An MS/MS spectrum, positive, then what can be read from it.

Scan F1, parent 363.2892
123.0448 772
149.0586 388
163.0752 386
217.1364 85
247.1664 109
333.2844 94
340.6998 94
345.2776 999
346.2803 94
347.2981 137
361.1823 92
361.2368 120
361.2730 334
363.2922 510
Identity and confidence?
Ion formula C23H39O3+; adduct and structure open. RT = 8.4 min.
Fragment ions: m/z 149.0586 C9H9O2+; m/z 163.0752 C10H11O2+; m/z 345.2776 C23H37O2+; m/z 363.2922 C23H39O3+ precursor
Possible structures for C23H38O3 [M+H]+ (probability): 0.13 2-[(Z,2R)-2-hydroxyheptadec-8-enyl]benzene-1,4-diol, CCCCCCCCC=CCCCCCC(O)Cc1cc(O)ccc1O; 0.11 5-[(Z,11S)-11-hydroxyheptadec-8-enyl]benzene-1,3-diol, CCCCCCC(O)CC=CCCCCCCCc1cc(O)cc(O)c1; 0.10 Hansfordiol G, CCC(O)CCCCCC=CCCCCCCCc1cc(O)cc(O)c1; 0.08 Hansfordiol E, CC(O)CCCCCCC=CCCCCCCCc1cc(O)cc(O)c1; 0.04 5-[(E)-10-hydroxyheptadec-12-enyl]benzene-1,3-diol, CCCCC=CCC(O)CCCCCCCCCc1cc(O)cc(O)c1; 0.54 something else

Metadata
Sample origin: Mus musculus
Mass spectrometer: maXis
Preparation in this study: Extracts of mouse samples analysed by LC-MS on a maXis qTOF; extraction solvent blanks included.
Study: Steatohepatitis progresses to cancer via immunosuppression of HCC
Keywords: HCC, NAFLD, NASH
